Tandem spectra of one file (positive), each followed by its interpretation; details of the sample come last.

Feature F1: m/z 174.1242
55.0548 8 <C4H7+>, 70.0657 4 <C4H8N+>, 72.0811 5 <C4H10N+>, 73.0651 5 <C4H9O+>, 85.0652 3, 86.0603 3, 96.0449 5 <C5H6NO+>, 97.0649 18 <C6H9O+>, 99.0441 4 <C5H7O2+>, 100.0760 11 <C5H10NO+>, 100.1121 4 <C6H14N+>, 115.0757 98 <C6H11O2+>, 128.0711 4 <C6H10NO2+>, 128.1436 5, 132.1028 9 <C6H14NO2+>, 132.9033 4, 156.1017 4, 174.1244 100 <C7H16N3O2+ (precursor)>
ID: C7H16N3O2+; most likely C7H15N3O2 as [M+H]+. No structure assigned. Elutes at 0.6 min.

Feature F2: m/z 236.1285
78.0734 1, 95.0859 1, 97.0649 6 <C6H9O+>, 109.1013 1, 111.0810 1, 115.0757 2, 120.0808 2 <C8H10N+>, 121.8791 1, 123.0806 2, 139.0876 1, 152.0710 3 <C8H10NO2+>, 155.1073 6 <C9H15O2+>, 164.1067 2 <C10H14NO+>, 165.0912 3 <C10H13O2+>, 169.1995 1, 183.1019 2 <C10H15O3+>, 208.1337 40 <C12H18NO2+>, 209.1363 3, 218.1185 8 <C13H16NO2+>, 236.1284 100 <C13H18NO3+ (precursor)>
ID: C13H18NO3+; most likely C13H17NO3 as [M+H]+. No structure assigned. Elutes at 1.7 min.

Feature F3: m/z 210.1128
70.0654 2, 81.0698 1, 93.0703 1, 99.0441 1, 105.0337 5 <C7H5O+>, 107.0856 2, 109.0649 4 <C7H9O+>, 111.0444 1, 112.0756 2, 119.0856 1, 121.1016 2 <C9H13+>, 123.0809 5, 131.0854 1, 139.1123 3 <C9H15O+>, 140.0713 2 <C7H10NO2+>, 147.1174 2, 149.0603 7 <C9H9O2+>, 149.0967 1, 151.0757 3 <C9H11O2+>, 151.1122 5 <C10H15O+>, 152.0708 2, 153.0551 2, 165.0920 2, 167.0945 18 <C9H13NO2+•>, 168.0973 1, 180.0660 1, 182.1181 55 <C10H16NO2+>, 183.1220 3, 193.1242 1, 195.0903 6 <C10H13NO3+•>, 210.1129 100 <C11H16NO3+ (precursor)>
ID: C11H16NO3+; most likely C11H15NO3 as [M+H]+. No structure assigned. Elutes at 2.6 min.

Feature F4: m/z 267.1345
57.0339 4, 59.0497 9 <C3H7O+>, 60.0449 4 <C2H6NO+>, 71.0495 7 <C4H7O+>, 74.0238 4 <C2H4NO2+>, 74.9216 2, 95.0492 3, 97.0648 3, 99.0441 5 <C5H7O2+>, 101.0599 8 <C5H9O2+>, 105.0340 3, 115.0752 3, 121.1013 5 <C9H13+>, 123.0807 16, 131.0709 3, 144.0814 4 <C10H10N+>, 162.0919 9 <C10H12NO+>, 163.0756 4 <C10H11O2+>, 172.0760 16 <C11H10NO+>, 180.1017 13 <C10H14NO2+>, 190.0867 62 <C11H12NO2+>, 207.1126 6 <C11H15N2O2+>, 218.0836 3, 222.1498 4, 235.1079 100 <C12H15N2O3+>, 236.1107 8, 250.1448 14
ID: The ion is C13H19N2O4+. Elutes at 2.8 min.

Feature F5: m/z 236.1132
57.0341 9 <C3H5O+>, 87.1193 3, 95.0857 5 <C7H11+>, 97.0650 12 <C6H9O+>, 109.0657 3, 111.0446 3, 113.0594 3, 117.0550 6 <C5H9O3+>, 123.0808 5, 125.0600 4, 135.0812 4, 137.0968 4, 139.0764 3, 149.0968 5, 155.1071 7, 159.0655 100 <C7H11O4+>, 161.0971 3, 165.0912 3, 175.1123 3, 177.0909 5, 178.1051 3, 179.1073 6, 192.1026 3, 194.1182 11
ID: The ion is C9H18NO6+. Elutes at 2.9 min.
Possible structures for C9H14O6 [M+NH4]+ (probability): triacetin, CC(=O)OCC(COC(C)=O)OC(C)=O 0.44; other 0.56

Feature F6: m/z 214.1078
57.0341 3, 59.0497 3, 69.0703 3, 81.0703 2, 83.0495 4 <C5H7O+>, 93.0700 4 <C7H9+>, 95.0858 5 <C7H11+>, 97.0649 22 <C6H9O+>, 99.0441 12 <C5H7O2+>, 101.0599 3, 109.0652 5 <C7H9O+>, 109.1013 2, 111.0808 4, 121.1016 5 <C9H13+>, 123.0807 42, 137.0601 18 <C8H9O2+>, 137.0967 3, 142.1279 2, 151.0756 3, 153.0899 2, 155.1065 2, 166.0483 2, 179.0708 100 <C10H11O3+>, 180.0739 6, 195.1395 2, 197.0815 66 <C10H13O4+>, 198.0849 4
ID: The ion is C10H16NO4+. Elutes at 3.6 min.

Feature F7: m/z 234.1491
55.0547 6 <C4H7+>, 57.0341 3 <C3H5O+>, 73.0286 6 <C3H5O2+>, 81.0699 3 <C6H9+>, 87.0444 3 <C4H7O2+>, 94.1092 3, 97.0648 19 <C6H9O+>, 99.0800 4 <C6H11O+>, 111.0443 10 <C6H7O2+>, 111.0807 11 <C7H11O+>, 112.9909 3, 123.0804 4, 125.0962 4 <C8H13O+>, 135.0806 5 <C9H11O+>, 139.0761 6 <C8H11O2+>, 151.0763 4 <C9H11O2+>, 153.0914 9 <C9H13O2+>, 164.1072 5 <C10H14NO+>, 171.1018 7, 175.1117 6 <C12H15O+>, 178.1597 7 <C12H20N+>, 181.0864 4, 188.0927 5, 192.1029 8 <C11H14NO2+>, 199.0967 8, 205.1213 4, 206.1544 49 <C13H20NO+>, 217.1073 8, 234.1492 100 <C14H20NO2+ (precursor)>
ID: The ion is C14H20NO2+. Elutes at 3.6 min.

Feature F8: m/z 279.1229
52.9990 3, 55.0548 3, 57.0340 4 <C3H5O+>, 59.0498 6 <C3H7O+>, 69.0703 6 <C5H9+>, 85.0287 8 <C4H5O2+>, 97.0649 35 <C6H9O+>, 98.0682 3, 99.0442 5 <C5H7O2+>, 101.0598 6 <C5H9O2+>, 107.0493 6 <C7H7O+>, 109.0650 4, 113.0235 59 <C5H5O3+>, 115.0754 30 <C6H11O2+>, 116.0800 3, 123.0807 11, 125.0601 100 <C7H9O2+>, 126.0635 3, 127.0751 4, 137.0960 3, 149.0236 6 <C8H5O3+>, 151.0759 5 <C9H11O2+>, 165.0911 14 <C10H13O2+>, 167.1068 7 <C10H15O2+>, 204.0436 4, 219.0656 43 <C12H11O4+>, 220.0689 4, 261.1126 50 <C15H17O4+>
ID: C15H19O5+; most likely C15H18O5 as [M+H]+. No structure assigned. Elutes at 3.7 min.

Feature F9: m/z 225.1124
69.0703 9 <C5H9+>, 81.0701 16 <C6H9+>, 83.0491 9 <C5H7O+>, 93.0703 11 <C7H9+>, 95.0857 17 <C7H11+>, 97.0646 6 <C6H9O+>, 99.0442 10 <C5H7O2+>, 99.0807 13 <C6H11O+>, 107.0859 16 <C8H11+>, 109.0650 43 <C7H9O+>, 109.1015 12 <C8H13+>, 111.0442 19 <C6H7O2+>, 113.0600 19 <C6H9O2+>, 119.0862 10 <C9H11+>, 121.1016 36 <C9H13+>, 123.0808 100, 123.1169 10 <C9H15+>, 124.0840 8, 125.0603 8 <C7H9O2+>, 125.0963 7 <C8H13O+>, 135.0809 14 <C9H11O+>, 139.1121 15 <C9H15O+>, 145.1011 12 <C11H13+>, 149.0965 38 <C10H13O+>, 151.0756 9 <C9H11O2+>, 151.1115 12 <C10H15O+>, 160.0768 26, 163.1117 16 <C11H15O+>, 163.9652 6, 167.1073 12 <C10H15O2+>, 169.0866 39 <C9H13O3+>, 180.1760 6, 191.1073 20, 191.1425 7, 194.0933 11 <C11H14O3+•>, 209.1531 13
ID: The ion is C12H17O4+. Elutes at 4.1 min.

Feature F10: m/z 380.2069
55.0547 9 <C4H7+>, 57.0340 7 <C3H5O+>, 59.0496 7 <C3H7O+>, 69.0339 5 <C4H5O+>, 71.0495 9 <C4H7O+>, 73.0650 8 <C4H9O+>, 74.0968 7, 83.0494 9 <C5H7O+>, 86.9274 5, 95.0856 12 <C7H11+>, 97.0650 33 <C6H9O+>, 99.0439 34 <C5H7O2+>, 101.0599 13 <C5H9O2+>, 111.0806 11 <C7H11O+>, 113.0597 19 <C6H9O2+>, 115.0754 13 <C6H11O2+>, 123.0806 17, 137.0970 8 <C9H13O+>, 165.0911 8 <C10H13O2+>, 193.0860 20 <C11H13O3+>, 194.0909 7, 214.7508 6, 217.1221 12 <C14H17O2+>, 219.0654 100 <C12H11O4+>, 220.0693 10, 231.1391 15 <C15H19O2+>, 233.1173 62 <C14H17O3+>, 243.1013 17, 257.1202 7, 261.1122 83 <C15H17O4+>, 261.1409 8, 275.1292 8 <C16H19O4+>, 289.1449 14 <C17H21O4+>, 292.1254 9, 294.1801 7, 303.1237 13 <C17H19O5+>
ID: C20H30NO6+; most likely C20H26O6 as [M+NH4]+. No structure assigned. Elutes at 4.4 min.

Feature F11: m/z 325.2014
59.0498 10 <C3H7O+>, 62.9227 7, 93.0700 8 <C7H9+>, 95.0855 22 <C7H11+>, 97.0652 39 <C6H9O+>, 98.0684 7, 99.0442 8 <C5H7O2+>, 101.0597 27 <C5H9O2+>, 109.0650 60 <C7H9O+>, 111.0807 8 <C7H11O+>, 113.0600 16 <C6H9O2+>, 115.0758 8 <C6H11O2+>, 121.1014 78 <C9H13+>, 123.0807 98, 131.0706 15 <C6H11O3+>, 133.1578 7, 139.0754 8 <C8H11O2+>, 139.1122 31 <C9H15O+>, 141.0915 17 <C8H13O2+>, 143.1076 8 <C8H15O2+>, 144.0813 7, 159.1174 8 <C12H15+>, 163.1118 29 <C11H15O+>, 168.9644 6, 169.0863 100 <C9H13O3+>, 179.1065 11 <C11H15O2+>, 185.1329 26, 203.1436 16 <C14H19O+>, 213.1281 9 <C15H17O+>, 253.1626 7, 260.0090 8, 261.2710 7, 267.1587 22 <C15H23O4+>
ID: The ion is C18H29O5+. Elutes at 4.5 min.

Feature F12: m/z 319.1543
61.0172 3, 68.9975 17 <C3HO2+>, 69.0176 4, 71.0497 3 <C4H7O+>, 85.0285 4 <C4H5O2+>, 97.0650 18 <C6H9O+>, 99.0441 7 <C5H7O2+>, 101.0601 4 <C5H9O2+>, 111.0442 56 <C6H7O2+>, 113.0600 7 <C6H9O2+>, 123.0801 8, 132.9361 4, 168.1901 4, 168.9991 4, 182.8349 4, 191.1070 4 <C12H15O2+>, 207.1026 20 <C12H15O3+>, 221.1182 15 <C13H17O3+>, 249.1124 16 <C14H17O4+>, 256.2642 17, 273.1487 7 <C17H21O3+>, 300.1600 14, 319.1541 100 <C18H23O5+ (precursor)>
ID: Tentative composition C18H23O5+. Elutes at 4.5 min.

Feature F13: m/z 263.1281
65.8993 2, 97.0648 5 <C6H9O+>, 99.0805 7 <C6H11O+>, 101.0599 12 <C5H9O2+>, 109.0651 8 <C7H9O+>, 109.1017 4 <C8H13+>, 113.0598 5 <C6H9O2+>, 123.0805 7, 127.0758 9 <C7H11O2+>, 149.1352 3, 149.9275 3, 159.0809 5 <C11H11O+>, 169.0860 30 <C9H13O3+>, 170.0893 4, 175.0754 8 <C11H11O2+>, 177.0913 4 <C11H13O2+>, 191.1317 3, 193.0865 27 <C11H13O3+>, 199.1121 4 <C14H15O+>, 203.0717 3 <C12H11O3+>, 203.1077 3 <C13H15O2+>, 217.0861 18 <C13H13O3+>, 217.1225 11 <C14H17O2+>, 221.0804 5 <C12H13O4+>, 227.1069 3 <C15H15O2+>, 234.0026 3, 235.1315 3, 245.1171 18 <C15H17O3+>, 247.0949 4, 263.1282 100 <C15H19O4+ (precursor)>
ID: The ion is C15H19O4+. Elutes at 4.5 min.

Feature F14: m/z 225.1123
79.0543 2, 105.0702 10 <C8H9+>, 107.0859 3, 122.0727 3, 123.0804 3, 133.0652 8 <C9H9O+>, 135.0810 7 <C9H11O+>, 137.0966 48 <C9H13O+>, 138.0999 7, 147.0807 3, 150.0677 3, 151.0762 5 <C9H11O2+>, 161.0602 8 <C10H9O2+>, 164.0836 2, 165.0914 100 <C10H13O2+>, 166.0946 18, 167.0705 3, 168.0783 6, 169.0856 5 <C9H13O3+>, 175.0760 2, 176.0840 12 <C11H12O2+•>, 177.0548 4 <C10H9O3+>, 177.0872 4, 179.1073 8 <C11H15O2+>, 182.0580 4, 182.0940 4, 192.0788 5, 193.0867 11 <C11H13O3+>, 194.0915 3, 195.0659 6 <C10H11O4+>, 197.1178 26 <C11H17O3+>, 198.1211 6, 207.1019 5 <C12H15O3+>, 210.0892 27 <C11H14O4+•>, 211.0929 7, 225.1125 69 <C12H17O4+ (precursor)>
ID: The ion is C12H17O4+. Elutes at 4.6 min.

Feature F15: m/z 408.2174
57.0341 4 <C3H5O+>, 70.0656 10 <C4H8N+>, 97.0650 15 <C6H9O+>, 99.0442 5 <C5H7O2+>, 123.0807 6, 152.0656 5, 248.0197 4, 264.8477 6, 297.1124 6 <C18H17O4+>, 321.1469 5, 339.1596 81 <C21H23O4+>, 340.1633 13, 365.1630 9 <C22H23NO4+•>, 366.1700 13 <C22H24NO4+>, 408.2179 100 <C25H30NO4+ (precursor)>
ID: Level 4: C25H30NO4+. Elutes at 4.6 min.

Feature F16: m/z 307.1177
59.0496 5 <C3H7O+>, 83.0493 2, 95.0486 2, 95.0855 2, 97.0649 5 <C6H9O+>, 99.0440 2, 111.0808 2, 113.0597 8 <C6H9O2+>, 125.0601 4, 157.0653 3, 166.0985 5, 169.0856 2, 175.0760 16 <C11H11O2+>, 193.0860 3, 201.0549 4 <C12H9O3+>, 203.0711 7 <C12H11O3+>, 203.1081 4 <C13H15O2+>, 219.0656 100 <C12H11O4+>, 220.0686 8, 221.0814 4, 237.0762 5 <C12H13O5+>, 242.1190 3, 247.0368 3, 247.0603 21 <C13H11O5+>, 247.0977 3, 248.0656 3, 248.1649 3, 261.1120 2, 264.1318 2, 265.0711 6 <C13H13O6+>, 274.1448 9, 275.0918 28 <C15H15O5+>, 276.0946 3, 280.1909 3
ID: Tentative composition C16H19O6+. Elutes at 4.8 min.

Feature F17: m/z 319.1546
57.0339 5 <C3H5O+>, 59.0495 8 <C3H7O+>, 97.0649 29 <C6H9O+>, 99.0442 21 <C5H7O2+>, 99.0811 6 <C6H11O+>, 101.0599 13 <C5H9O2+>, 108.9623 5, 109.0650 7 <C7H9O+>, 111.0441 8 <C6H7O2+>, 113.0601 11 <C6H9O2+>, 115.0756 16 <C6H11O2+>, 123.0808 11, 125.0597 8 <C7H9O2+>, 125.0963 6 <C8H13O+>, 127.0757 7 <C7H11O2+>, 137.0974 8 <C9H13O+>, 144.9474 7, 159.0799 10, 165.0924 6 <C10H13O2+>, 169.0849 7, 175.0759 44 <C11H11O2+>, 189.0919 8 <C12H13O2+>, 217.0878 7, 227.0711 12, 231.1381 7 <C15H19O2+>, 241.1222 8 <C16H17O2+>, 259.1325 25 <C16H19O3+>, 283.1323 7, 287.1315 6, 301.1433 15 <C18H21O4+>, 319.1546 100 <C18H23O5+ (precursor)>
ID: The ion is C18H23O5+. Elutes at 5.0 min.
Possible structures for C18H22O5 [M+H]+ (probability): COc1cccc(C2C(C(C)=O)C(=O)CC(C)(O)C2C(C)=O)c1 0.29; COc1ccc(C2C(C(C)=O)=C(O)CC(C)(O)C2C(C)=O)cc1 0.04; other 0.67

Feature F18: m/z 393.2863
55.0547 2, 84.0810 3, 97.0649 7 <C6H9O+>, 99.0442 4 <C5H7O2+>, 101.0600 5 <C5H9O2+>, 109.0646 2, 111.0807 4, 113.0598 5 <C6H9O2+>, 115.0753 4, 123.0806 5, 125.0598 4, 137.0964 2, 141.0552 3, 149.0240 5 <C8H5O3+>, 247.0976 3, 275.0922 14, 293.1025 26, 302.1873 2, 306.1404 3, 376.2600 100 <C21H34N3O3+>, 377.2635 16
ID: Tentative composition C21H37N4O3+. Elutes at 5.0 min.

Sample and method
Sample origin: Homo sapiens
Acquired on: Q Exactive
Run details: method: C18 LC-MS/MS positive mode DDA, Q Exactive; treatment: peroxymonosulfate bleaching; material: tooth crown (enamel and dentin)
Study: phase 3 300 human teeth samples
MassIVE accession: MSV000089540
